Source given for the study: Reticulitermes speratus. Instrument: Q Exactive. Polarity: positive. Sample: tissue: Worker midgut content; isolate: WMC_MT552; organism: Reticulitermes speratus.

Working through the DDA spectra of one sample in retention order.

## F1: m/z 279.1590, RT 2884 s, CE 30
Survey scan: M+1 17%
- High, above 50% of base peak: 149.024 [C8H5O3+]
- Mid, 10-50%: 135.946 / 153.956
- Low, below 10%: 57.071 [C4H9+] / 118.943 / 136.954 / 150.027 / 160.990 / 177.992 / 179.001 / 191.071 [C11H11O3+ loss of C5H12O] / 205.017 / 209.081 [C11H13O4+ loss of C5H10] / 221.047
Identity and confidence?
Likely formula C16H22O4 ([M+H]+, ion C16H23O4+). Likely class: Benzene and substituted derivatives. Confidence 1.00.
Chance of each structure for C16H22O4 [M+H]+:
- Dibutyl phthalate, CCCCOC(=O)c1ccccc1C(=O)OCCCC 0.30
- Diisobutyl phthalate, CC(C)COC(=O)c1ccccc1C(=O)OCC(C)C 0.09
- none of these 0.61

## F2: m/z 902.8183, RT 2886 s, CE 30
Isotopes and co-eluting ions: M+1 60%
- High, above 50% of base peak: 69.071 [C5H9+] / 81.071 [C6H9+] / 95.086 [C7H11+] / 97.102 [C7H13+] / 602.522 / 604.532 [C38H70NO4+] / 605.543 / 606.550
- Mid, 10-50%: 67.055 [C5H7+] / 83.086 [C6H11+] / 109.102 [C8H13+] / 121.101 [C9H13+] / 285.092 / 603.537 [C39H71O4+]
Best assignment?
Ion formula C57H108NO6+; adduct and structure open. Likely class: Glycerolipids. Confidence 0.97.

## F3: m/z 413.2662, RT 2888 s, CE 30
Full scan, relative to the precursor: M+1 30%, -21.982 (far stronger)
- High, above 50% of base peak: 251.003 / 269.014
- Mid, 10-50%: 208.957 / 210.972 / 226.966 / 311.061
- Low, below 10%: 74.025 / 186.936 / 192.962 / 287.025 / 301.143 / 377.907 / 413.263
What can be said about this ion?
Unassigned.

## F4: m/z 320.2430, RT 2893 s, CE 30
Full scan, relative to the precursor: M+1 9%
- High, above 50% of base peak: 111.117 [C8H15+]
- Mid, 10-50%: 69.071 [C5H9+] / 112.121 / 129.128 [C8H17O+] / 149.023 / 199.169 [C12H23O2+]
- Low, below 10%: 99.007 / 109.102 [C8H13+] / 114.935 / 122.925 / 134.855 / 215.164 / 260.062 / 275.200
Best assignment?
Likely formula C16H30O5 ([M+NH4]+, ion C16H34NO5+). Confidence 0.94.

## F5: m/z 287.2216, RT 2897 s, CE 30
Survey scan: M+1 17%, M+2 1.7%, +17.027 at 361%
- High, above 50% of base peak: 69.071 [C5H9+] / 111.117 [C8H15+]
- Low, below 10%: 55.055 [C4H7+] / 70.074 / 71.050 [C4H7O+ from *C(=O)C(C)C] / 83.086 / 112.121 / 184.970 / 199.170
Annotation?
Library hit: 2,2,4-Trimethyl-1,3-pentadienol diisobutyrate; C16H30O4; [M+H]+; O=C(OC(C(C)C)C(C)(C)COC(=O)C(C)C)C(C)C. Belongs to Carboxylic acids and derivatives.

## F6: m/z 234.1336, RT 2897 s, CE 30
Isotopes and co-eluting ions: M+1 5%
- High, above 50% of base peak: 173.081 [C8H13O4+ loss of C2H7NO] / 217.107 [C10H17O5+ loss of NH3]
- Mid, 10-50%: 101.060 [C5H9O2+] / 111.045 [C6H7O2+] / 155.071 [C8H11O3+ loss of C2H9NO2] / 218.110
- Low, below 10%: 59.050 / 83.087 / 89.060 / 129.055 [C6H9O3+] / 151.940 / 156.073 / 174.085 / 199.098 [C10H15O4+ loss of H2O + NH3]
What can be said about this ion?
Ion formula C10H20NO5+; adduct and structure open. Confidence 1.00.

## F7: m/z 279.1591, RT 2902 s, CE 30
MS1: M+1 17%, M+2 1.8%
- High, above 50% of base peak: 149.024 [C8H5O3+]
- Mid, 10-50%: 135.946 / 153.956
- Low, below 10%: 57.071 [C4H9+] / 118.943 / 136.954 / 150.027 / 160.990 / 177.992 / 179.000 / 191.071 [C11H11O3+ loss of C5H12O] / 205.016 / 209.081 [C11H13O4+ loss of C5H10] / 221.048
Identity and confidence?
Likely formula C16H22O4 ([M+H]+, ion C16H23O4+). Likely class: Benzene and substituted derivatives. Confidence 1.00.
Chance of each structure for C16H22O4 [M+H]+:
- Dibutyl phthalate, CCCCOC(=O)c1ccccc1C(=O)OCCCC 0.30
- Diisobutyl phthalate, CC(C)COC(=O)c1ccccc1C(=O)OCC(C)C 0.09
- none of these 0.61

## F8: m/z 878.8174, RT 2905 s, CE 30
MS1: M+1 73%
- High, above 50% of base peak: 81.071 [C6H9+] / 83.086 [C6H11+] / 95.086 [C7H11+] / 97.102 [C7H13+] / 109.102 [C8H13+] / 577.516 / 579.535 [C37H71O4+]
- Mid, 10-50%: 69.070 [C5H9+] / 71.086 [C5H11+] / 85.102 [C6H13+] / 248.896 / 299.063 / 578.520 / 605.552 [C39H73O4+]
What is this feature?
Ion formula C55H108NO6+; adduct and structure open. Likely class: Glycerolipids. Confidence 1.00.

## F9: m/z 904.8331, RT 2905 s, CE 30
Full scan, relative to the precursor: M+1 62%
- High, above 50% of base peak: 603.531 / 605.551 [C39H73O4+]
- Mid, 10-50%: 69.071 [C5H9+] / 81.071 [C6H9+] / 83.086 [C6H11+] / 95.086 [C7H11+] / 97.102 [C7H13+] / 109.102 [C8H13+] / 111.117 [C8H15+] / 121.101 [C9H13+] / 123.118 [C9H15+] / 135.117 [C10H15+] / 265.252 / 606.551
Best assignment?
Likely formula C57H106O6 ([M+NH4]+, ion C57H110NO6+). Likely class: Glycerolipids. Confidence 0.96.

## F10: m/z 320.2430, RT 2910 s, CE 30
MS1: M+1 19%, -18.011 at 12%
- High, above 50% of base peak: 111.118 [C8H15+]
- Mid, 10-50%: 69.071 [C5H9+] / 112.121 / 129.128 [C8H17O+] / 149.023
- Low, below 10%: 57.071 [C4H9+] / 59.050 / 71.086 / 122.925 / 127.113 / 199.170 [C12H23O2+] / 215.164
Identity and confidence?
Likely formula C16H30O5 ([M+NH4]+, ion C16H34NO5+). Confidence 0.95.

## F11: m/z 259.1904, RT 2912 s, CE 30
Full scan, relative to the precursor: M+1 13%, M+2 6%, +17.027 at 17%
- High, above 50% of base peak: 111.045 [C6H7O2+] / 129.055 [C6H9O3+] / 147.065 [C6H11O4+]
- Mid, 10-50%: 57.071 [C4H9+] / 101.060 [C5H9O2+] / 113.060 / 171.102 / 174.985 / 185.118 [C10H17O3+ loss of C4H10O]
- Low, below 10%: 81.071 / 83.050 [C5H7O+] / 122.925 / 135.033 / 175.962
What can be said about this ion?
[M+H]+ of C14H26O4. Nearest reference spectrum dibutyladipate, C(CCC(=O)OCCCC)CC(=O)OCCCC; the fit is partial, so an isomer is as likely. Compound class: Fatty Acyls.

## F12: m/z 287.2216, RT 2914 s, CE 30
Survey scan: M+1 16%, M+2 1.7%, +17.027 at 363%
- High, above 50% of base peak: 69.071 [C5H9+] / 111.117 [C8H15+]
- Low, below 10%: 55.055 [C4H7+] / 70.074 / 71.050 [C4H7O+ from *C(=O)C(C)C] / 112.121 / 199.169
What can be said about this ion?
C16H30O4, seen as [M+H]+. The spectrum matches 2,2,4-Trimethyl-1,3-pentadienol diisobutyrate, CC(C)C(=O)OCC(C)(C)C(OC(=O)C(C)C)C(C)C (MSI level 2). Belongs to Organic acids and derivatives / Carboxylic acids and derivatives.

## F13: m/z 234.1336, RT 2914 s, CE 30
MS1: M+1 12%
- High, above 50% of base peak: 173.081 [C8H13O4+ loss of C2H7NO] / 217.107 [C10H17O5+ loss of NH3]
- Mid, 10-50%: 101.060 [C5H9O2+] / 111.045 [C6H7O2+] / 155.071 [C8H11O3+ loss of C2H9NO2] / 218.111
- Low, below 10%: 57.071 [C4H9+] / 89.060 [C4H9O2+] / 109.102 / 129.055 [C6H9O3+] / 151.940 / 174.085 / 199.097 [C10H15O4+ loss of H2O + NH3] / 217.129
What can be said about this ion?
Ion formula C10H20NO5+; adduct and structure open. Confidence 1.00.

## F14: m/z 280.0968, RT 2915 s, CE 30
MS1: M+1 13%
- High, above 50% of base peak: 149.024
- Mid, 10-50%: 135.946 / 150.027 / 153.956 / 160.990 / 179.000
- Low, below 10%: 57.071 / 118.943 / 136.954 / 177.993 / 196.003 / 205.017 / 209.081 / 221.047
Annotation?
No annotation.

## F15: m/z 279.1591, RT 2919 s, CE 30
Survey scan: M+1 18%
- High, above 50% of base peak: 149.024 [C8H5O3+]
- Mid, 10-50%: 135.946 / 153.956
- Low, below 10%: 57.071 [C4H9+] / 118.943 / 136.954 / 150.027 / 160.990 / 177.993 / 179.000 / 191.070 [C11H11O3+ loss of C5H12O] / 196.004 / 209.081 [C11H13O4+ loss of C5H10] / 221.047
Annotation?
Likely formula C16H22O4 ([M+H]+, ion C16H23O4+). Likely class: Benzene and substituted derivatives. Confidence 1.00.
Chance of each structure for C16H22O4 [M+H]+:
- Dibutyl phthalate, CCCCOC(=O)c1ccccc1C(=O)OCCCC 0.30
- Diisobutyl phthalate, CC(C)COC(=O)c1ccccc1C(=O)OCC(C)C 0.09
- none of these 0.61

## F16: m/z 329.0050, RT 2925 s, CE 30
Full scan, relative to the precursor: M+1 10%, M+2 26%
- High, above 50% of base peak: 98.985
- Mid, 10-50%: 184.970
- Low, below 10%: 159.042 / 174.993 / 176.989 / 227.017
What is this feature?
Not annotated.

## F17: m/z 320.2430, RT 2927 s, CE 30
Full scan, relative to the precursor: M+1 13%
- High, above 50% of base peak: 111.118 [C8H15+]
- Mid, 10-50%: 69.071 [C5H9+] / 129.128 [C8H17O+] / 149.024 / 199.170 [C12H23O2+]
- Low, below 10%: 59.050 / 71.051 / 109.102 / 112.121 / 122.925 / 123.101 / 130.132 / 215.164
Identity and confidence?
Likely formula C16H30O5 ([M+NH4]+, ion C16H34NO5+). Confidence 0.96.

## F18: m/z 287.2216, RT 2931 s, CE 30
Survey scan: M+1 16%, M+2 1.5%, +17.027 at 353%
- High, above 50% of base peak: 69.071 [C5H9+] / 111.117 [C8H15+]
- Low, below 10%: 55.055 [C4H7+] / 70.074 / 71.050 [C4H7O+ from *C(=O)C(C)C] / 83.086 / 112.121 / 199.169
What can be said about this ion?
[M+H]+ of 2,2,4-Trimethyl-1,3-pentadienol diisobutyrate (C16H30O4); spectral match. CC(C)C(=O)OCC(C)(C)C(OC(=O)C(C)C)C(C)C. Class: Carboxylic acids and derivatives.

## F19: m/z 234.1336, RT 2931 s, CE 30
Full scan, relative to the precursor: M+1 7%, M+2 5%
- High, above 50% of base peak: 173.081 [C8H13O4+ loss of C2H7NO] / 217.107 [C10H17O5+ loss of NH3]
- Mid, 10-50%: 101.060 [C5H9O2+] / 111.045 [C6H7O2+] / 155.071 [C8H11O3+ loss of C2H9NO2]
- Low, below 10%: 57.071 / 89.060 [C4H9O2+] / 109.102 [C8H13+] / 129.055 [C6H9O3+] / 151.938 / 174.084 / 179.107 / 199.097 [C10H15O4+ loss of H2O + NH3] / 218.111
Which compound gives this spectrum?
Ion formula C10H20NO5+; adduct and structure open. Confidence 1.00.

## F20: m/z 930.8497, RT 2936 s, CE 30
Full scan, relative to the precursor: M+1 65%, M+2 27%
- High, above 50% of base peak: 69.071 [C5H9+] / 95.086 [C7H11+] / 599.328 / 603.536 [C39H71O4+] / 631.568 [C41H75O4+]
- Mid, 10-50%: 81.071 [C6H9+] / 109.102 [C8H13+] / 161.094 / 161.108 / 632.744
Which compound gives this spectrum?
[M+NH4]+ of TG 56:3, C59H108O6 (rule-based lipid annotation). Sum composition; the individual chains are not resolved.

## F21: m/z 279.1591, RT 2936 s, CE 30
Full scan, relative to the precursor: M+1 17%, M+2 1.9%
- High, above 50% of base peak: 149.024 [C8H5O3+]
- Mid, 10-50%: 135.946 / 153.956
- Low, below 10%: 57.071 [C4H9+] / 118.943 / 136.953 / 150.027 / 160.990 / 177.992 / 179.000 / 191.071 [C11H11O3+ loss of C5H12O] / 196.003 / 209.081 [C11H13O4+ loss of C5H10] / 221.047
Identity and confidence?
Likely formula C16H22O4 ([M+H]+, ion C16H23O4+). Likely class: Benzene and substituted derivatives. Confidence 1.00.
Chance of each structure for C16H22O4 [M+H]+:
- Dibutyl phthalate, CCCCOC(=O)c1ccccc1C(=O)OCCCC 0.30
- Diisobutyl phthalate, CC(C)COC(=O)c1ccccc1C(=O)OCC(C)C 0.09
- none of these 0.61

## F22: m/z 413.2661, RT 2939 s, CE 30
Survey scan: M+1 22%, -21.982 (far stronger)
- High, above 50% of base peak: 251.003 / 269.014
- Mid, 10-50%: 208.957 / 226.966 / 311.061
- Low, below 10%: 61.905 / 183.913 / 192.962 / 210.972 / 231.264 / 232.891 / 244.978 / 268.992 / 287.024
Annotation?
Unknown.

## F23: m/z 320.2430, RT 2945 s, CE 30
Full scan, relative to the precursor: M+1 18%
- High, above 50% of base peak: 111.117 [C8H15+]
- Mid, 10-50%: 69.071 [C5H9+] / 129.128 [C8H17O+] / 149.024
- Low, below 10%: 57.071 / 59.050 / 109.102 / 112.121 / 115.885 / 122.924 / 125.097 / 199.170 [C12H23O2+] / 200.173 / 291.354
Best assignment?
Likely formula C16H30O5 ([M+NH4]+, ion C16H34NO5+). Confidence 0.95.

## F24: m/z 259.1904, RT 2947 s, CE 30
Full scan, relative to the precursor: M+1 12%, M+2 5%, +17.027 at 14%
- High, above 50% of base peak: 101.060 [C5H9O2+] / 111.045 [C6H7O2+] / 129.055 [C6H9O3+] / 147.066 [C6H11O4+]
- Mid, 10-50%: 57.071 / 113.060 / 171.102 / 174.986 / 185.118 [C10H17O3+ loss of C4H10O]
- Low, below 10%: 122.925 / 133.950 / 135.033 / 139.963 / 157.975
What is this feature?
Tentative: dibutyladipate (C14H26O4, [M+H]+), CCCCOC(=O)CCCCC(=O)OCCCC, or a close isomer. Class: Fatty Acyls.

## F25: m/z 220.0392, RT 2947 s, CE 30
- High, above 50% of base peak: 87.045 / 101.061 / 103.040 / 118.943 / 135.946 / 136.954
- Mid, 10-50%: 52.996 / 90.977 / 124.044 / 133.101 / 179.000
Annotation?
Unknown.

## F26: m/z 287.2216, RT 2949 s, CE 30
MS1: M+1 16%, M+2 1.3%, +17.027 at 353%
- High, above 50% of base peak: 69.071 [C5H9+] / 111.117 [C8H15+]
- Low, below 10%: 55.055 [C4H7+] / 70.074 / 71.050 [C4H7O+ from *C(=O)C(C)C] / 112.121
Which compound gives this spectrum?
2,2,4-Trimethyl-1,3-pentadienol diisobutyrate, C16H30O4, [M+H]+, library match (level 2). SMILES CC(C)C(=O)OCC(C)(C)C(OC(=O)C(C)C)C(C)C. (Organic acids and derivatives / Carboxylic acids and derivatives)

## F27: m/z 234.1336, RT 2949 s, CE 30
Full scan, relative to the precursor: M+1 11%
- High, above 50% of base peak: 173.081 [C8H13O4+ loss of C2H7NO] / 217.107 [C10H17O5+ loss of NH3]
- Mid, 10-50%: 101.061 [C5H9O2+] / 111.045 [C6H7O2+] / 155.071 [C8H11O3+ loss of C2H9NO2] / 218.111
- Low, below 10%: 55.055 [C4H7+] / 89.060 [C4H9O2+] / 109.102 / 129.055 [C6H9O3+] / 151.941 / 174.085 / 199.098 [C10H15O4+ loss of H2O + NH3] / 217.129
What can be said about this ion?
Ion formula C10H20NO5+; adduct and structure open. Confidence 1.00.

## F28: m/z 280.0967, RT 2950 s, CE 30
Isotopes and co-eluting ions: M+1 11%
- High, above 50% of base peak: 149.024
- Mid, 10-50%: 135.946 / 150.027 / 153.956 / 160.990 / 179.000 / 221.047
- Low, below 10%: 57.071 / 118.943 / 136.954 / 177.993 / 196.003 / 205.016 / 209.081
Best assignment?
Unassigned.

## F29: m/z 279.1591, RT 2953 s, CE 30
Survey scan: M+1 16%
- High, above 50% of base peak: 149.024 [C8H5O3+]
- Mid, 10-50%: 135.946 / 153.956
- Low, below 10%: 57.071 [C4H9+] / 118.943 / 136.954 / 150.027 / 160.990 / 177.992 / 179.001 / 191.071 [C11H11O3+ loss of C5H12O] / 196.003 / 209.081 [C11H13O4+ loss of C5H10] / 221.047
Identity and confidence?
Likely formula C16H22O4 ([M+H]+, ion C16H23O4+). Likely class: Benzene and substituted derivatives. Confidence 1.00.
Chance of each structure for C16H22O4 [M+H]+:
- Dibutyl phthalate, CCCCOC(=O)c1ccccc1C(=O)OCCCC 0.30
- Diisobutyl phthalate, CC(C)COC(=O)c1ccccc1C(=O)OCC(C)C 0.09
- none of these 0.61

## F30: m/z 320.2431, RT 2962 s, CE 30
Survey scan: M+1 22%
- High, above 50% of base peak: 111.117 [C8H15+]
- Mid, 10-50%: 69.071 [C5H9+] / 129.128 [C8H17O+] / 149.024 / 199.170 [C12H23O2+]
- Low, below 10%: 57.071 / 59.050 / 95.030 / 109.102 [C8H13+] / 110.105 / 112.121 / 122.925 / 135.169 / 257.799
Best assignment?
Likely formula C16H30O5 ([M+NH4]+, ion C16H34NO5+). Confidence 0.95.

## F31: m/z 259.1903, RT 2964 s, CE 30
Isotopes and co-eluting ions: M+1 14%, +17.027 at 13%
- High, above 50% of base peak: 111.045 [C6H7O2+] / 129.055 [C6H9O3+] / 147.066 [C6H11O4+]
- Mid, 10-50%: 57.071 [C4H9+] / 101.060 [C5H9O2+] / 113.060 [C6H9O2+] / 122.925 / 139.963 / 171.102 [C9H15O3+ loss of C5H12O] / 174.985 / 175.962 / 185.118 [C10H17O3+ loss of C4H10O]
- Low, below 10%: 135.033 / 167.073
Identity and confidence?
Likely formula C14H26O4 ([M+H]+, ion C14H27O4+). Likely class: Fatty Acyls. Confidence 0.98.
Chance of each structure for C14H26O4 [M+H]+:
- Diisobutyl adipate, CC(C)COC(=O)CCCCC(=O)OCC(C)C 0.49
- dibutyladipate, CCCCOC(=O)CCCCC(=O)OCCCC 0.13
- none of these 0.38

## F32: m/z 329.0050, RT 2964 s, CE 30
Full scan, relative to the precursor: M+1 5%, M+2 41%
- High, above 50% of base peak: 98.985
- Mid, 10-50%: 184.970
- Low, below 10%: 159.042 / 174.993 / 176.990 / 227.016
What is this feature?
No annotation.

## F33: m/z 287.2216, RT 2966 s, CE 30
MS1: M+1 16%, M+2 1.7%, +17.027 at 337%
- High, above 50% of base peak: 69.071 [C5H9+] / 111.117 [C8H15+]
- Low, below 10%: 70.074 / 71.050 [C4H7O+ from *C(=O)C(C)C] / 83.086 / 112.121
Best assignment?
[M+H]+ of 2,2,4-Trimethyl-1,3-pentadienol diisobutyrate (C16H30O4); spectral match. CC(C)C(=O)OCC(C)(C)C(OC(=O)C(C)C)C(C)C. (Organic acids and derivatives > Carboxylic acids and derivatives)
